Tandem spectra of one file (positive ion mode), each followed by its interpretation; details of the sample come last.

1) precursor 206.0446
dominant, over 30%: 146.0599	178.0498 [C9H8NO3+ (loss of CO)]	188.0704	206.0447 [precursor]. intermediate, 5 to 30%: 84.9597	144.0807	163.0025	189.0740. minor, up to 5%: 61.0400	98.9864	102.9701	116.9969	118.0650 [C8H8N+ (loss of C2O4)]	129.0544	132.0443	132.0805	135.0076	144.9919	147.0634	159.0916	179.0533	190.1222.
Best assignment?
Ion C10H8NO4+, likely [M+H]+ of C10H7NO4; structure open. (p = 0.97). RT 65 s.
Structure candidates for C10H7NO4 [M+H]+, most likely first: xanthurenic acid, O=C(O)c1cc(O)c2cccc(O)c2n1 22% | 6-hydroxykynurenic acid, O=C(O)c1cc(=O)c2cc(O)ccc2[nH]1 4% | other 74%

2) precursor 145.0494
dominant, over 30%: 86.0601	98.0600	98.0964	99.0440 [C5H7O2+ (loss of CH2O2)]. intermediate, 5 to 30%: 55.0547 [C4H7+ (loss of C2H2O4)]	69.0337 [C4H5O+ (loss of C2H4O3)]	71.0494 [C4H7O+ (loss of C2H2O3)]	81.0335 [C5H5O+ (loss of CH2O2 + H2O)]	82.0652	84.0444	84.9597	85.0285 [C4H5O2+ (loss of C2H4O2)]	85.0395	99.0996	100.0756	102.9701	127.0389 [C6H7O3+ (loss of H2O)]	135.0075	145.0495 [precursor]. minor, up to 5%: 57.0339 [C3H5O+ (loss of C3H4O3)]	70.0654	128.0706.
Best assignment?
Ion formula C6H9O4+; adduct and structure open. (p = 1.00). RT 66 s.

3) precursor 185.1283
dominant, over 30%: 126.0913 [C7H12NO+ (loss of C2H5NO)]. intermediate, 5 to 30%: 85.0284 [C4H5O2+]	98.0599 [C5H8NO+ (loss of C4H9NO)]	100.0756 [C5H10NO+ (loss of C4H7NO)]	125.1072 [C7H13N2+ (loss of C2H4O2)]	143.1178 [C7H15N2O+ (loss of C2H2O)]	185.1283 [precursor]. minor, up to 5%: 70.0654	83.0856	84.9597	93.0697	107.0856	121.1013	126.0554	127.0947	128.1069	135.0077	138.1276	139.1120	149.0708	163.0026	167.0815.
Best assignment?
Ion formula C9H17N2O2+; adduct and structure open. (p = 1.00). RT 66 s.

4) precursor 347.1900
dominant, over 30%: 106.0498 [C3H8NO3+]	197.1284 [C10H17N2O2+]. intermediate, 5 to 30%: 60.0448 [C2H6NO+]	72.0810 [C4H10N+]	84.0443 [C4H6NO+]	85.0285 [C4H5O2+]	86.0965 [C5H12N+]	88.0392 [C3H6NO2+]	102.0913 [C5H12NO+]	225.1232 [C11H17N2O3+]	312.1544 [C14H22N3O5+ (loss of H2O + NH3)]. minor, up to 5%: 60.0812 [C3H10N+]	125.0597	129.0659	130.0499	141.0658	143.0704 [C7H11O3+]	171.0798	185.0810	198.1315	330.1632	347.1886 [precursor].
Annotation?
Ion C14H27N4O6+, likely [M+NH4]+ of C14H23N3O6; structure open. (p = 0.98). RT 66 s.
Structure candidates, most likely first: Gln-Ile-Ser, CCC(C)C(NC(=O)C(N)CCC(N)=O)C(=O)NC(CO)C(=O)O as [M+H]+ 5% | Gln-Leu-Ser, CC(C)CC(NC(=O)C(N)CCC(N)=O)C(=O)NC(CO)C(=O)O as [M+H]+ 5% | CC(C)CC(NC(=O)C1CCC(=O)N1)C(=O)NC(CO)C(=O)O as [M+NH4]+ (in silico) 4% | other 86%

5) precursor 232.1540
dominant, over 30%: 57.0703 [C4H9+]	61.0400	72.0810 [C4H10N+]	84.0444 [C4H6NO+]	85.0284 [C4H5O2+]	102.0549 [C4H8NO2+]	130.0498 [C5H8NO3+]	137.0596 [C8H9O2+ (loss of C3H13NO2)]	144.0477	148.0603 [C5H10NO4+ (loss of C6H12)]	151.0753 [C9H11O2+ (loss of C2H11NO2)]	162.0583	184.1331 [C10H18NO2+ (loss of CH4O2)]	196.1329 [C11H18NO2+ (loss of 2 H2O)]	214.1436 [C11H20NO3+ (loss of H2O)]. intermediate, 5 to 30%: 81.0699 [C6H9+]	109.0647 [C7H9O+]	154.0862 [C8H12NO2+ (loss of C3H10O2)]	155.0699 [C8H11O3+ (loss of C3H11NO)]	168.0478	178.1223 [C11H16NO+ (loss of 3 H2O)]	179.0699.
Best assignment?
Ion formula C11H22NO4+; adduct and structure open. (p = 0.99). RT 67 s.

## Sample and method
Organism: Homo sapiens
Instrument: Q Exactive
Preparation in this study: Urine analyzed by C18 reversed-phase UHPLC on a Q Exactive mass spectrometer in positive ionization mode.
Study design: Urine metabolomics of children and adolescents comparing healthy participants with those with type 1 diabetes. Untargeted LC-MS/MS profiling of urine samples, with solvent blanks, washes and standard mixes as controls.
Method: C18 RP-UHPLC positive mode, Q Exactive
Material: urine
Clinical group: healthy
Data set: SEED Grants - - Urine
MassIVE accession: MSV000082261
